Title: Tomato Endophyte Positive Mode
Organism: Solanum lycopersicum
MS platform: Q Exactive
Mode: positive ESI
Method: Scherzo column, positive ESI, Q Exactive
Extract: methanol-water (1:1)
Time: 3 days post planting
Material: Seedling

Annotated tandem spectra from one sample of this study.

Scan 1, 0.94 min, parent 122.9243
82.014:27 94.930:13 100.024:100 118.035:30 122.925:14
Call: Not annotated.

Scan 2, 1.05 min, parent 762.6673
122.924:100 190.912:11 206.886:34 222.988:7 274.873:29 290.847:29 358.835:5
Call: No confident match or formula.

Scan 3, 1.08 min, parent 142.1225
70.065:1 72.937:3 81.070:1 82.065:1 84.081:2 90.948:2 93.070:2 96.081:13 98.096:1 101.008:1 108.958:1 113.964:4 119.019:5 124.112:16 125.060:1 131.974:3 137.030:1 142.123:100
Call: C8H16NO+; most likely C8H15NO as [M+H]+. No structure assigned. (p = 0.96).
Possible structures for C8H15NO [M+H]+ (probability): Tropine, CN1C2CCC1CC(O)C2, p=0.38; 8-methyl-8-azabicyclo[3.2.1]octan-2-ol, CN1C2CCC(O)C1CC2, p=0.03; 1-(1-methylpiperidin-2-yl)ethanone, CC(=O)C1CCCCN1C, p=0.03; something else, p=0.56
Annotated peaks: 70.065 = C4H8N+ loss of C4H8O; 81.070 = C6H9+ loss of C2H7NO; 82.065 = C5H8N+ loss of C3H8O; 84.081 = C5H10N+ loss of C3H6O; 93.070 = C7H9+ loss of CH7NO; 96.081 = C6H10N+ loss of C2H6O; 98.096 = C6H12N+ loss of C2H4O; 124.112 = C8H14N+ loss of H2O; 142.123 = precursor

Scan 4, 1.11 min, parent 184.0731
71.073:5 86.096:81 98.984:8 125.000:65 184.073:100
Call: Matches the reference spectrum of Phosphocholine. Formula C5H15NO4P, ion [M]+, structure C[N+](C)(C)CCOP(=O)(O)O. Class: Organic nitrogen compounds / Organonitrogen compounds.
Annotated peaks: 86.096 = C5H12N+ loss of H3PO4; 98.984 = H4O4P+ loss of C5H11N; 125.000 = C2H6O4P+ loss of C3H9N; 184.073 = precursor

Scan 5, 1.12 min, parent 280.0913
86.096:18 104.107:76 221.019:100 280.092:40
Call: C8H20NO6P, seen as [M+Na]+; assigned to Glycero-3-phosphocholine, C[N+](C)(C)CCOP(=O)([O-])OCC(O)CO. Likely class: Glycerophospholipids. (p = 0.98).
Possible structures for C8H20NO6P [M+Na]+ (probability): Glycero-3-phosphocholine, C[N+](C)(C)CCOP(=O)([O-])OCC(O)CO, p=0.98; something else, p=0.02
Annotated peaks: 86.096 = C5H12N+; 104.107 = C5H14NO+ choline; 221.019 = C5H11NaO6P+ (piece *CCOP(=O)([O-])OCC(O)CO); 280.092 = precursor

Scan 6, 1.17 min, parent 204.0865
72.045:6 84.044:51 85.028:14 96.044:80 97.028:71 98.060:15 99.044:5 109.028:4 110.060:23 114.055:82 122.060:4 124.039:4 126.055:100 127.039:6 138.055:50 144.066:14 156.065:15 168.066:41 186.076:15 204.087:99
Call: Composition C8H14NO5+; not identified further. Likely class: Organooxygen compounds. (p = 1.00).
Annotated peaks: 72.045 = C3H6NO+; 84.044 = C4H6NO+; 85.028 = C4H5O2+; 96.044 = C5H6NO+; 97.028 = C5H5O2+; 98.060 = C5H8NO+; 99.044 = C5H7O2+; 109.028 = C6H5O2+ loss of C2H9NO3; 110.060 = C6H8NO+ loss of C2H6O4; 114.055 = C5H8NO2+ loss of C3H6O3; 122.060 = C7H8NO+ loss of CH6O4; 124.039 = C6H6NO2+ loss of C2H8O3; 126.055 = C6H8NO2+ loss of C2H6O3; 127.039 = C6H7O3+ loss of C2H7NO2; 138.055 = C7H8NO2+ loss of CH6O3; 144.066 = C6H10NO3+ loss of C2H4O2; 156.065 = C7H10NO3+ loss of CH4O2; 168.066 = C8H10NO3+ loss of 2 H2O; 186.076 = C8H12NO4+ loss of H2O; 204.087 = precursor

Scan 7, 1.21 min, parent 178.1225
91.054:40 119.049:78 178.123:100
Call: Composition C11H16NO+; not identified further. (p = 0.99).
Annotated peaks: 91.054 = C7H7+ loss of C4H9NO; 119.049 = C8H7O+ loss of C3H9N; 178.123 = precursor

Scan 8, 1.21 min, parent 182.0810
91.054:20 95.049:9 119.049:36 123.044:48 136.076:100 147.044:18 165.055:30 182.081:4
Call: Putatively Tyrosine (C9H11NO3, [M+H]+): NC(Cc1ccc(O)cc1)C(=O)O. Class: Organic acids and derivatives / Carboxylic acids and derivatives.
Annotated peaks: 91.054 = C7H7+ loss of C2H5NO3; 95.049 = C6H7O+ loss of C3H5NO2; 119.049 = C8H7O+ loss of CH5NO2; 123.044 = C7H7O2+ loss of C2H5NO; 136.076 = C8H10NO+ loss of CH2O2; 147.044 = C9H7O2+ loss of H2O + NH3; 165.055 = C9H9O3+ loss of NH3; 182.081 = precursor

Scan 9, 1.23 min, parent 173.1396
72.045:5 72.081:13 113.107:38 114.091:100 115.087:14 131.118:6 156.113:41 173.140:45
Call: C7H16N4O, seen as [M+H]+. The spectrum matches Acetylagmatine, CC(=O)NCCCCN=C(N)N (MSI level 2). No standard was run, so an isomer is possible.
Annotated peaks: 113.107 = C6H13N2+ loss of CH4N2O; 114.091 = C6H12NO+ (piece *CCCCNC(C)=O); 115.087 = C5H11N2O+ loss of C2H6N2; 131.118 = C6H15N2O+ loss of CH2N2; 156.113 = C7H14N3O+ loss of NH3; 173.140 = precursor

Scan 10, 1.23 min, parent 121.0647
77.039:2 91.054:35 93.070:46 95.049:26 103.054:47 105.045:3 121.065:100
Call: Composition C8H9O+; not identified further. (p = 1.00).
Annotated peaks: 77.039 = C6H5+ loss of C2H4O; 91.054 = C7H7+ loss of CH2O; 93.070 = C7H9+ loss of CO; 95.049 = C6H7O+ loss of C2H2; 103.054 = C8H7+ loss of H2O; 121.065 = precursor

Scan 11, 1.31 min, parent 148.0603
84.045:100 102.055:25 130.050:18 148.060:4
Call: C5H9NO4, seen as [M+H]+; assigned to glutamic acid, NC(CCC(=O)O)C(=O)O. (p = 0.94).
Possible structures for C5H9NO4 [M+H]+ (probability): glutamic acid, NC(CCC(=O)O)C(=O)O, p=0.94; something else, p=0.06
Annotated peaks: 84.045 = C4H6NO+ loss of CH2O2 + H2O; 102.055 = C4H8NO2+ loss of CH2O2; 130.050 = C5H8NO3+ loss of H2O; 148.060 = precursor

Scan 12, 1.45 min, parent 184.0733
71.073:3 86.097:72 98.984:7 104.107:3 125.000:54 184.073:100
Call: Phosphocholine, C5H15NO4P, [M]+, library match (level 2). SMILES [N+](C)(C)(C)CCOP(=O)(O)O No standard was run, so an isomer is possible.
Annotated peaks: 86.097 = C5H12N+ loss of H3PO4; 98.984 = H4O4P+ loss of C5H11N; 104.107 = C5H14NO+ choline; 125.000 = C2H6O4P+ loss of C3H9N; 184.073 = precursor

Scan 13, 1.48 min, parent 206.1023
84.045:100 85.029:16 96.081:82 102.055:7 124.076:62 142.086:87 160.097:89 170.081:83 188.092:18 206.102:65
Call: C8H16NO5+; most likely C8H15NO5 as [M+H]+. No structure assigned. Likely class: Carboxylic acids and derivatives. (p = 0.99).
Annotated peaks: 84.045 = C4H6NO+; 85.029 = C4H5O2+; 96.081 = C6H10N+; 102.055 = C4H8NO2+; 124.076 = C7H10NO+ loss of CH6O4; 142.086 = C7H12NO2+ loss of CH2O2 + H2O; 160.097 = C7H14NO3+ loss of CH2O2; 170.081 = C8H12NO3+ loss of 2 H2O; 188.092 = C8H14NO4+ loss of H2O; 206.102 = precursor

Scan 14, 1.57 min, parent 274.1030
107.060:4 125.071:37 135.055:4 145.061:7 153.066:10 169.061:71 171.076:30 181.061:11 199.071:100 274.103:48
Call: C10H16N3O6+; most likely C10H15N3O6 as [M+H]+. No structure assigned. Likely class: Carboxylic acids and derivatives. (p = 0.86).
Annotated peaks: 107.060 = C6H7N2+; 125.071 = C6H9N2O+; 135.055 = C7H7N2O+; 145.061 = C5H9N2O3+; 153.066 = C7H9N2O2+; 169.061 = C7H9N2O3+; 171.076 = C7H11N2O3+; 181.061 = C8H9N2O3+ loss of C2H7NO3; 199.071 = C8H11N2O4+ loss of C2H5NO2; 274.103 = precursor

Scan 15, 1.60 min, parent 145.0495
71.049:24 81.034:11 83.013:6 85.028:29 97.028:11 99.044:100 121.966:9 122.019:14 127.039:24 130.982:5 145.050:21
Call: Composition C6H9O4+; not identified further. (p = 1.00).
Annotated peaks: 71.049 = C4H7O+ loss of C2H2O3; 81.034 = C5H5O+ loss of CH2O2 + H2O; 83.013 = C4H3O2+ loss of C2H6O2; 85.028 = C4H5O2+ loss of C2H4O2; 97.028 = C5H5O2+ loss of CH4O2; 99.044 = C5H7O2+ loss of CH2O2; 127.039 = C6H7O3+ loss of H2O; 145.050 = precursor

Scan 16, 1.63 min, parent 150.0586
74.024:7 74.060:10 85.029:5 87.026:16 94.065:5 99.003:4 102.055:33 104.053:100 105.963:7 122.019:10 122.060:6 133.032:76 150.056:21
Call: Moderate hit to Methionine, CSCCC(N)C(=O)O; C5H11NO2S as [M+H]+. The formula is firmer than the structure. Belongs to Carboxylic acids and derivatives.
Annotated peaks: 74.024 = C2H4NO2+ loss of C3H8S; 74.060 = C3H8NO+ loss of C2H4OS; 85.029 = C4H5O2+ loss of CH7NS; 87.026 = C4H7S+ loss of CH5NO2; 102.055 = C4H8NO2+ loss of CH4S; 104.053 = C4H10NS+ loss of CH2O2; 133.032 = C5H9O2S+ loss of NH3

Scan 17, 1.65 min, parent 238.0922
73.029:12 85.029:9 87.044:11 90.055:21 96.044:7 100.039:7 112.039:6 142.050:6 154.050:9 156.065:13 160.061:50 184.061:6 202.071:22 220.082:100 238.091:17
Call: C8H16NO7+; most likely C8H15NO7 as [M+H]+. No structure assigned. (p = 0.97).
Possible structures for C8H15NO7 [M+H]+ (probability): 2-(2,3,4,5,6-pentahydroxyhexylideneamino)acetic acid, O=C(O)CN=CC(O)C(O)C(O)C(O)CO, p=0.07; CC(NC(=O)C(O)C(O)C(O)CO)C(=O)O (in silico), p=0.06; O=CC(NCC(=O)O)C(O)C(O)C(O)CO, p=0.06; something else, p=0.81
Annotated peaks: 73.029 = C3H5O2+; 85.029 = C4H5O2+; 87.044 = C4H7O2+; 90.055 = C3H8NO2+; 96.044 = C5H6NO+; 100.039 = C4H6NO2+; 112.039 = C5H6NO2+; 142.050 = C6H8NO3+ loss of C2H8O4; 154.050 = C7H8NO3+ loss of CH8O4; 156.065 = C7H10NO3+ loss of CH6O4; 160.061 = C6H10NO4+ loss of C2H6O3; 184.061 = C8H10NO4+ loss of 3 H2O; 202.071 = C8H12NO5+ loss of 2 H2O; 220.082 = C8H14NO6+ loss of H2O; 238.091 = precursor

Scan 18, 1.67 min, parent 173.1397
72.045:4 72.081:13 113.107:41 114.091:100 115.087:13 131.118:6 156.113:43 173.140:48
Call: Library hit: Acetylagmatine; C7H16N4O; [M+H]+; CC(=O)NCCCCN=C(N)N.
Annotated peaks: 113.107 = C6H13N2+ loss of CH4N2O; 114.091 = C6H12NO+ (piece *CCCCNC(C)=O); 115.087 = C5H11N2O+ loss of C2H6N2; 131.118 = C6H15N2O+ loss of CH2N2; 156.113 = C7H14N3O+ loss of NH3; 173.140 = precursor

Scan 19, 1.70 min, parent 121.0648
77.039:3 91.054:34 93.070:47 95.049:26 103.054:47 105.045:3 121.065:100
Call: Composition C8H9O+; not identified further. (p = 1.00).
Annotated peaks: 77.039 = C6H5+ loss of C2H4O; 91.054 = C7H7+ loss of CH2O; 93.070 = C7H9+ loss of CO; 95.049 = C6H7O+ loss of C2H2; 103.054 = C8H7+ loss of H2O; 121.065 = precursor

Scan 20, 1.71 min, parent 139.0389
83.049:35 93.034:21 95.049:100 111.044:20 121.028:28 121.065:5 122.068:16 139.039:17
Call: Composition C7H7O3+; not identified further. Possibly formed in the source. (p = 1.00).
Annotated peaks: 83.049 = C5H7O+ loss of C2O2; 93.034 = C6H5O+ loss of CH2O2; 95.049 = C6H7O+ loss of CO2; 111.044 = C6H7O2+ loss of CO; 121.028 = C7H5O2+ loss of H2O; 139.039 = precursor

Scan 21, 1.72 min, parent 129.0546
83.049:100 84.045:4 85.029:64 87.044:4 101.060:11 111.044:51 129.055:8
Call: Composition C6H9O3+; not identified further. Possibly formed in the source. (p = 1.00).
Annotated peaks: 83.049 = C5H7O+ loss of CH2O2; 85.029 = C4H5O2+ loss of C2H4O; 87.044 = C4H7O2+ loss of C2H2O; 101.060 = C5H9O2+ loss of CO; 111.044 = C6H7O2+ loss of H2O; 129.055 = precursor

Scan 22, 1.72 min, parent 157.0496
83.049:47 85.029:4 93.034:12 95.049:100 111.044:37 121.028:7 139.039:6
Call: Composition C7H9O4+; not identified further. (p = 1.00).
Annotated peaks: 83.049 = C5H7O+ loss of C2H2O3; 85.029 = C4H5O2+ loss of C3H4O2; 93.034 = C6H5O+ loss of CH2O2 + H2O; 95.049 = C6H7O+ loss of CH2O3; 111.044 = C6H7O2+ loss of CH2O2; 121.028 = C7H5O2+ loss of 2 H2O; 139.039 = C7H7O3+ loss of H2O

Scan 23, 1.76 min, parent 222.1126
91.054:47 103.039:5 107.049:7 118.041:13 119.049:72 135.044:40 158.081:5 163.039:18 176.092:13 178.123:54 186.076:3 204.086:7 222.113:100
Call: Composition C12H16NO3+; not identified further. (p = 1.00).
Annotated peaks: 91.054 = C7H7+; 103.039 = C4H7O3+; 107.049 = C7H7O+; 118.041 = C8H6O+•; 119.049 = C8H7O+; 135.044 = C8H7O2+ loss of C4H9NO; 158.081 = C7H12NO3+ loss of C5H4; 163.039 = C9H7O3+ loss of C3H9N; 178.123 = C11H16NO+ loss of CO2; 222.113 = precursor

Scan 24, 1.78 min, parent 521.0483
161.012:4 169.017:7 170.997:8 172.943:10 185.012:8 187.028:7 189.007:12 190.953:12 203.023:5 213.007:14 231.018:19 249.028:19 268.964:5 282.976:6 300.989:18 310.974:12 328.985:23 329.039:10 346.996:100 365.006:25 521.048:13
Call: Unassigned.

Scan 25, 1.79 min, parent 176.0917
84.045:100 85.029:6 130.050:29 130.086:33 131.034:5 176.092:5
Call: Composition C7H14NO4+; not identified further. Likely class: Carboxylic acids and derivatives. (p = 1.00).
Annotated peaks: 84.045 = C4H6NO+ loss of C3H8O3; 85.029 = C4H5O2+ loss of C3H9NO2; 130.050 = C5H8NO3+ loss of C2H6O; 130.086 = C6H12NO2+ loss of CH2O2; 131.034 = C5H7O4+ loss of C2H7N; 176.092 = precursor
